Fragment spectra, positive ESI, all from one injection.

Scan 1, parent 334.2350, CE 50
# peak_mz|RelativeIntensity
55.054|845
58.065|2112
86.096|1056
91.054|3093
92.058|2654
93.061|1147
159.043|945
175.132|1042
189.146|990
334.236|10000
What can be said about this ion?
Composition C18H33NNaO3+; not identified further. This ion alone may not settle the call. Estimated probability 0.98. RT = 0.8 min.
Peaks: m/z 55.054 C4H7+ | m/z 58.065 C3H8N+ | m/z 86.096 C5H12N+ | m/z 91.054 C7H7+ | m/z 334.236 C18H33NNaO3+ precursor

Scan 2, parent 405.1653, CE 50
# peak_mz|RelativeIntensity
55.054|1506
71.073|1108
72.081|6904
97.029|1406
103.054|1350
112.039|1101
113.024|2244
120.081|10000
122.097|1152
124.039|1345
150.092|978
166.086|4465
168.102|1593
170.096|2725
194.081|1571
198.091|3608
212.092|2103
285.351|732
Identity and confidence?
Best ion formula, uncertain: C20H25N2O7+. Estimated probability 0.54. RT = 2.7 min.
Peaks: m/z 55.054 C4H7+ | m/z 72.081 C4H10N+ | m/z 97.029 C5H5O2+ | m/z 103.054 C8H7+ | m/z 112.039 C5H6NO2+ | m/z 113.024 C5H5O3+ | m/z 120.081 C8H10N+ | m/z 122.097 C8H12N+ | m/z 124.039 C6H6NO2+ | m/z 150.092 C9H12NO+ | m/z 166.086 C9H12NO2+ | m/z 168.102 C9H14NO2+ | m/z 170.096 C12H12N+ | m/z 194.081 C10H12NO3+ | m/z 198.091 C13H12NO+ | m/z 212.092 C10H14NO4+ loss of C10H11NO3

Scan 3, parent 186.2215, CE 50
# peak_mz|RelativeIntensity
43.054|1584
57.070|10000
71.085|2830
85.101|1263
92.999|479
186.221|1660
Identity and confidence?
Composition C12H28N+; not identified further. Likely class: Organonitrogen compounds. Possibly formed in the source. Estimated probability 1.00. RT = 1.6 min.
Peaks: m/z 43.054 C3H7+ loss of C9H21N | m/z 57.070 C4H9+ loss of C8H19N | m/z 71.085 C5H11+ loss of C7H17N | m/z 85.101 C6H13+ loss of C6H15N | m/z 186.221 C12H28N+ precursor

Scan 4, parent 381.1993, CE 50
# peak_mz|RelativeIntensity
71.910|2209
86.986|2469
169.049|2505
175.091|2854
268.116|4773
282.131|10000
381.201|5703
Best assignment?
Composition C17H30N2NaO6+; not identified further. Likely class: Carboxylic acids and derivatives. Estimated probability 0.99. RT = 1.5 min.
Peaks: m/z 169.049 C8H9O4+ | m/z 268.116 C11H19NNaO5+ loss of C6H11NO | m/z 282.131 C12H21NNaO5+ loss of C5H9NO | m/z 381.201 C17H30N2NaO6+ precursor

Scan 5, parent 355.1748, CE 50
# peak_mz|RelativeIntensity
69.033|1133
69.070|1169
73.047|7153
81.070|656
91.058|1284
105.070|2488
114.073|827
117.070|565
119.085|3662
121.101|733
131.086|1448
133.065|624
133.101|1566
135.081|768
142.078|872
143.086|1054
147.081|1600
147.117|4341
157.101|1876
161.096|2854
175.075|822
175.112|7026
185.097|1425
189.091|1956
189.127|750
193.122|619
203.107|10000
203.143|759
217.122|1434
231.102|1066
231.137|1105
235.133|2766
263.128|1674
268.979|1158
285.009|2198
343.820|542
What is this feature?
Ion C18H27O7+, likely [M+H]+ of C18H26O7; structure open. Estimated probability 0.97. RT = 0.7 min.
Peaks: m/z 69.033 C4H5O+ | m/z 69.070 C5H9+ | m/z 81.070 C6H9+ | m/z 105.070 C8H9+ | m/z 117.070 C9H9+ | m/z 119.085 C9H11+ | m/z 121.101 C9H13+ | m/z 131.086 C10H11+ | m/z 133.065 C9H9O+ | m/z 133.101 C10H13+ | m/z 135.081 C9H11O+ | m/z 143.086 C11H11+ | m/z 147.081 C10H11O+ | m/z 147.117 C11H15+ | m/z 157.101 C12H13+ loss of C6H14O7 | m/z 161.096 C11H13O+ loss of C7H14O6 | m/z 175.075 C11H11O2+ loss of C7H16O5 | m/z 175.112 C12H15O+ loss of C6H12O6 | m/z 185.097 C13H13O+ loss of C5H14O6 | m/z 189.091 C12H13O2+ loss of C6H14O5 | m/z 189.127 C13H17O+ loss of C5H10O6 | m/z 193.122 C12H17O2+ loss of C6H10O5 | m/z 203.107 C13H15O2+ loss of C5H12O5 | m/z 203.143 C14H19O+ loss of C4H8O6 | m/z 217.122 C14H17O2+ loss of C4H10O5 | m/z 235.133 C14H19O3+ loss of C4H8O4 | m/z 263.128 C15H19O4+ loss of C3H8O3

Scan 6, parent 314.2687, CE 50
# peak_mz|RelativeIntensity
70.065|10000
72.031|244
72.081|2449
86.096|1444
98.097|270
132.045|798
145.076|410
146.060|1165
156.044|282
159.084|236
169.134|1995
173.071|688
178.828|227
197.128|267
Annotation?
Composition C18H36NO3+; not identified further. Estimated probability 0.97. RT = 0.9 min.
Peaks: m/z 70.065 C4H8N+ | m/z 72.081 C4H10N+ | m/z 86.096 C5H12N+

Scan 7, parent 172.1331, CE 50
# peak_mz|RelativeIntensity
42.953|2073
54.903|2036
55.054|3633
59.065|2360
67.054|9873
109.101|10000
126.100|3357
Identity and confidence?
Composition C9H18NO2+; not identified further. Estimated probability 1.00. RT = 0.8 min.
Peaks: m/z 55.054 C4H7+ loss of C5H11NO2 | m/z 67.054 C5H7+ loss of C4H11NO2 | m/z 109.101 C8H13+ loss of CH5NO2

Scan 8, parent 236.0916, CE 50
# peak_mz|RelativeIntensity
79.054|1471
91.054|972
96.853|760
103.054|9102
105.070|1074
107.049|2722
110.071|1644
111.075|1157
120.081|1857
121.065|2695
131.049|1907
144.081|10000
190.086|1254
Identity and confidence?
Ion C12H14NO4+, likely [M+H]+ of C12H13NO4; structure open. Likely class: Carboxylic acids and derivatives. Estimated probability 0.87. RT = 4.8 min.
Ranked candidates for C12H13NO4 [M+H]+: CC(=NC(Cc1ccccc1)C(=O)O)C(=O)O (in silico), p=9% | 2-(2-carboxyethylideneamino)-3-phenylpropanoic acid, O=C(O)CC=NC(Cc1ccccc1)C(=O)O, p=4% | 2-(2-oxopropanoylamino)-3-phenylpropanoic acid, CC(=O)C(=O)NC(Cc1ccccc1)C(=O)O, p=3% | something else, p=84%
Peaks: m/z 79.054 C6H7+ loss of C6H7NO4 | m/z 91.054 C7H7+ loss of C5H7NO4 | m/z 103.054 C8H7+ loss of C4H7NO4 | m/z 105.070 C8H9+ loss of C4H5NO4 | m/z 107.049 C7H7O+ loss of C5H7NO3 | m/z 120.081 C8H10N+ loss of C4H4O4 | m/z 121.065 C8H9O+ loss of C4H5NO3 | m/z 131.049 C9H7O+ loss of C3H7NO3 | m/z 144.081 C10H10N+ loss of C2H4O4 | m/z 190.086 C11H12NO2+ loss of CH2O2

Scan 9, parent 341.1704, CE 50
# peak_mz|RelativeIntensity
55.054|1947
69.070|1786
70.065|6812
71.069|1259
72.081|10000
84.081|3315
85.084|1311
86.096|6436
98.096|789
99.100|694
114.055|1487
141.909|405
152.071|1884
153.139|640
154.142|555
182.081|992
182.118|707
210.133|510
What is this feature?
Best ion formula, uncertain: C16H25N2O6+. Estimated probability 0.70. RT = 1.7 min.
Peaks: m/z 55.054 C4H7+ | m/z 69.070 C5H9+ | m/z 70.065 C4H8N+ | m/z 72.081 C4H10N+ | m/z 84.081 C5H10N+ | m/z 86.096 C5H12N+ | m/z 98.096 C6H12N+ | m/z 114.055 C5H8NO2+ | m/z 152.071 C8H10NO2+ loss of C8H15NO4 | m/z 153.139 C9H17N2+ loss of C7H8O6 | m/z 182.081 C9H12NO3+ loss of C7H13NO3 | m/z 182.118 C10H16NO2+ loss of C6H9NO4 | m/z 210.133 C8H20NO5+ loss of C8H5NO

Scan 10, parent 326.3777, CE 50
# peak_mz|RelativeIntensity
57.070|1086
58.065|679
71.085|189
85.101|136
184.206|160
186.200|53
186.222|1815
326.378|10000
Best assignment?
Didecyl-dimethylammonium, CCCCCCCCCC[N+](C)(C)CCCCCCCCCC or a close isomer (C22H48N, [M]+). Estimated probability 0.97. RT = 0.8 min.
Ranked candidates for C22H48N [M]+: Didecyl-dimethylammonium, CCCCCCCCCC[N+](C)(C)CCCCCCCCCC, p=97% | something else, p=3%
Peaks: m/z 57.070 C4H9+ | m/z 58.065 C3H8N+ | m/z 71.085 C5H11+ | m/z 85.101 C6H13+ | m/z 184.206 C12H26N+ loss of C10H22 | m/z 186.222 C12H28N+ loss of C10H20 | m/z 326.378 C22H48N+ precursor

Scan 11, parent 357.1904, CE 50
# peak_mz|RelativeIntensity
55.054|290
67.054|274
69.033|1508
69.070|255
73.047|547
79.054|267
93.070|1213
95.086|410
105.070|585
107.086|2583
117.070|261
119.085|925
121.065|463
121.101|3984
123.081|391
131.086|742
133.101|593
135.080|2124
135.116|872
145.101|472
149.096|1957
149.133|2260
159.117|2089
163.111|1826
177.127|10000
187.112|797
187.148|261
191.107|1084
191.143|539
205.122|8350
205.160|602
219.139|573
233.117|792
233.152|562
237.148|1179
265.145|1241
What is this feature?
Ion C18H29O7+, likely [M+H]+ of C18H28O7; structure open. Estimated probability 0.94. RT = 0.7 min.
Peaks: m/z 69.033 C4H5O+ | m/z 93.070 C7H9+ | m/z 95.086 C7H11+ | m/z 105.070 C8H9+ | m/z 107.086 C8H11+ | m/z 119.085 C9H11+ | m/z 121.065 C8H9O+ | m/z 121.101 C9H13+ | m/z 131.086 C10H11+ | m/z 133.101 C10H13+ | m/z 135.080 C9H11O+ | m/z 135.116 C10H15+ | m/z 145.101 C11H13+ | m/z 149.096 C10H13O+ | m/z 149.133 C11H17+ | m/z 159.117 C12H15+ loss of C6H14O7 | m/z 163.111 C11H15O+ loss of C7H14O6 | m/z 177.127 C12H17O+ loss of C6H12O6 | m/z 187.112 C13H15O+ loss of C5H14O6 | m/z 191.107 C12H15O2+ loss of C6H14O5 | m/z 191.143 C13H19O+ loss of C5H10O6 | m/z 205.122 C13H17O2+ loss of C5H12O5 | m/z 219.139 C14H19O2+ loss of C4H10O5 | m/z 233.152 C15H21O2+ loss of C3H8O5 | m/z 237.148 C14H21O3+ loss of C4H8O4

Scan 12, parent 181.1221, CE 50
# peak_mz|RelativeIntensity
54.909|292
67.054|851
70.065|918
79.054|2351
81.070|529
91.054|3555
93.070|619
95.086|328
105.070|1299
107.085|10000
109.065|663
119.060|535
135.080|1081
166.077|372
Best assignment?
Composition C11H17O2+; not identified further. Estimated probability 1.00. RT = 0.8 min.
Peaks: m/z 67.054 C5H7+ loss of C6H10O2 | m/z 79.054 C6H7+ loss of C5H10O2 | m/z 81.070 C6H9+ loss of C5H8O2 | m/z 91.054 C7H7+ loss of C4H10O2 | m/z 93.070 C7H9+ loss of C4H8O2 | m/z 105.070 C8H9+ loss of C3H8O2 | m/z 107.085 C8H11+ loss of C3H6O2 | m/z 109.065 C7H9O+ loss of C4H8O | m/z 135.080 C9H11O+ loss of C2H6O

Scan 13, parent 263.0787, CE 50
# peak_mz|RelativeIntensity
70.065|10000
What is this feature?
Composition C11H16KN2O3+; not identified further. This ion alone may not settle the call. Estimated probability 0.97. RT = 4.8 min.
Peaks: m/z 70.065 C4H8N+ loss of C7H8KNO3

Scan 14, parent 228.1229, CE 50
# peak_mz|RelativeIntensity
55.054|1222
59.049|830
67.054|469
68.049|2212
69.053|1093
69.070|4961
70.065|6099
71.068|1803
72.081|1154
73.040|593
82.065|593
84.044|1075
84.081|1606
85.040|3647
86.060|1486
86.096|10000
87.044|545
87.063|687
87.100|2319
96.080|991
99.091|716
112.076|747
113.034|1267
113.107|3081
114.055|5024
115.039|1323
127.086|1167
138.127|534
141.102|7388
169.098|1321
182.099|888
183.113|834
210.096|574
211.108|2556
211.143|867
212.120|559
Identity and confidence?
Composition C11H18NO4+; not identified further. This ion alone may not settle the call. Estimated probability 0.95. RT = 1.7 min.
Peaks: m/z 55.054 C4H7+ loss of C7H11NO4 | m/z 59.049 C3H7O+ loss of C8H11NO3 | m/z 67.054 C5H7+ loss of C6H11NO4 | m/z 68.049 C4H6N+ loss of C7H12O4 | m/z 69.070 C5H9+ loss of C6H9NO4 | m/z 70.065 C4H8N+ loss of C7H10O4 | m/z 72.081 C4H10N+ loss of C7H8O4 | m/z 82.065 C5H8N+ loss of C6H10O4 | m/z 84.044 C4H6NO+ loss of C7H12O3 | m/z 84.081 C5H10N+ loss of C6H8O4 | m/z 86.060 C4H8NO+ loss of C7H10O3 | m/z 86.096 C5H12N+ loss of C6H6O4 | m/z 96.080 C6H10N+ loss of C5H8O4 | m/z 112.076 C6H10NO+ loss of C5H8O3 | m/z 114.055 C5H8NO2+ loss of C6H10O2 | m/z 115.039 C5H7O3+ loss of C6H11NO | m/z 138.127 C9H16N+ loss of C2H2O4

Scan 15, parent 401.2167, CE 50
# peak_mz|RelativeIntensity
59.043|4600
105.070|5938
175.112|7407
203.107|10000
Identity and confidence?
Composition C20H33O8+; not identified further. Estimated probability 0.93. RT = 0.7 min.
Peaks: m/z 105.070 C8H9+ | m/z 175.112 C12H15O+ | m/z 203.107 C13H15O2+ loss of C7H18O6

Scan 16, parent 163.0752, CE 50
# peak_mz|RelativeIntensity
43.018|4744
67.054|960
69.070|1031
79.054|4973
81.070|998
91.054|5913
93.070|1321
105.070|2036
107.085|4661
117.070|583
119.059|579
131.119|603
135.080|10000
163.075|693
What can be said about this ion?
Composition C10H11O2+; not identified further. Estimated probability 1.00. RT = 0.8 min.
Peaks: m/z 43.018 C2H3O+ loss of C8H8O | m/z 67.054 C5H7+ loss of C5H4O2 | m/z 79.054 C6H7+ loss of C4H4O2 | m/z 81.070 C6H9+ loss of C4H2O2 | m/z 91.054 C7H7+ loss of C3H4O2 | m/z 93.070 C7H9+ loss of C3H2O2 | m/z 105.070 C8H9+ loss of C2H2O2 | m/z 107.085 C8H11+ loss of C2O2 | m/z 117.070 C9H9+ loss of CH2O2 | m/z 135.080 C9H11O+ loss of CO | m/z 163.075 C10H11O2+ precursor

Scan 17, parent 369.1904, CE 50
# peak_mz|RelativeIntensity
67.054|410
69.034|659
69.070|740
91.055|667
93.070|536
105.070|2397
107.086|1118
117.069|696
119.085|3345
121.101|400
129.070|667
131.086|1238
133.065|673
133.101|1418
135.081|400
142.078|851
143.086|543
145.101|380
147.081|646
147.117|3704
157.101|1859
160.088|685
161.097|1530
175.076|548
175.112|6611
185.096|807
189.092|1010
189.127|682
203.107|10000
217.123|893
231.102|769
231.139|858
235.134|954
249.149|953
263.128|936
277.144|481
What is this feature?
Ion C19H29O7+, likely [M+H]+ of C19H28O7; structure open. Estimated probability 0.93. RT = 0.7 min.
Peaks: m/z 67.054 C5H7+ | m/z 69.034 C4H5O+ | m/z 69.070 C5H9+ | m/z 91.055 C7H7+ | m/z 93.070 C7H9+ | m/z 105.070 C8H9+ | m/z 107.086 C8H11+ | m/z 117.069 C9H9+ | m/z 119.085 C9H11+ | m/z 121.101 C9H13+ | m/z 129.070 C10H9+ | m/z 131.086 C10H11+ | m/z 133.065 C9H9O+ | m/z 133.101 C10H13+ | m/z 135.081 C9H11O+ | m/z 143.086 C11H11+ | m/z 147.081 C10H11O+ | m/z 147.117 C11H15+ | m/z 157.101 C12H13+ | m/z 161.097 C11H13O+ | m/z 175.076 C11H11O2+ loss of C8H18O5 | m/z 175.112 C12H15O+ loss of C7H14O6 | m/z 185.096 C13H13O+ loss of C6H16O6 | m/z 189.092 C12H13O2+ loss of C7H16O5 | m/z 189.127 C13H17O+ loss of C6H12O6 | m/z 203.107 C13H15O2+ loss of C6H14O5 | m/z 217.123 C14H17O2+ loss of C5H12O5 | m/z 231.139 C15H19O2+ loss of C4H10O5 | m/z 249.149 C15H21O3+ loss of C4H8O4 | m/z 263.128 C15H19O4+ loss of C4H10O3 | m/z 277.144 C16H21O4+ loss of C3H8O3

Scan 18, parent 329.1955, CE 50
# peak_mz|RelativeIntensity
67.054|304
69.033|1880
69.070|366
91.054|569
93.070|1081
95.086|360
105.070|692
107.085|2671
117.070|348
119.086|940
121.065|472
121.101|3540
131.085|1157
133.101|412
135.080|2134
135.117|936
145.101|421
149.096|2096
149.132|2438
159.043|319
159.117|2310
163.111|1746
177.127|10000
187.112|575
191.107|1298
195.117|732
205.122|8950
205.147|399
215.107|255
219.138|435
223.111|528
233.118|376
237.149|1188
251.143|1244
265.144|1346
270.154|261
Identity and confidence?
Ion C17H29O6+, likely [M+H]+ of C17H28O6; structure open. Estimated probability 0.94. RT = 0.7 min.
Peaks: m/z 69.033 C4H5O+ | m/z 91.054 C7H7+ | m/z 93.070 C7H9+ | m/z 105.070 C8H9+ | m/z 107.085 C8H11+ | m/z 119.086 C9H11+ | m/z 121.065 C8H9O+ | m/z 121.101 C9H13+ | m/z 131.085 C10H11+ loss of C7H18O6 | m/z 133.101 C10H13+ loss of C7H16O6 | m/z 135.080 C9H11O+ loss of C8H18O5 | m/z 135.117 C10H15+ loss of C7H14O6 | m/z 145.101 C11H13+ loss of C6H16O6 | m/z 149.096 C10H13O+ loss of C7H16O5 | m/z 149.132 C11H17+ loss of C6H12O6 | m/z 159.117 C12H15+ loss of C5H14O6 | m/z 163.111 C11H15O+ loss of C6H14O5 | m/z 177.127 C12H17O+ loss of C5H12O5 | m/z 195.117 C15H15+ loss of C2H14O6 | m/z 219.138 C14H19O2+ loss of C3H10O4 | m/z 237.149 C14H21O3+ loss of C3H8O3 | m/z 265.144 C15H21O4+ loss of C2H8O2

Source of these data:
Organism: Escherichia coli
Instrument: Thermo Orbitrap Exploris 240
This injection: time: 4 h; material: culture supernatant; dose: 4x MIC; strain: clinical isolate
Study: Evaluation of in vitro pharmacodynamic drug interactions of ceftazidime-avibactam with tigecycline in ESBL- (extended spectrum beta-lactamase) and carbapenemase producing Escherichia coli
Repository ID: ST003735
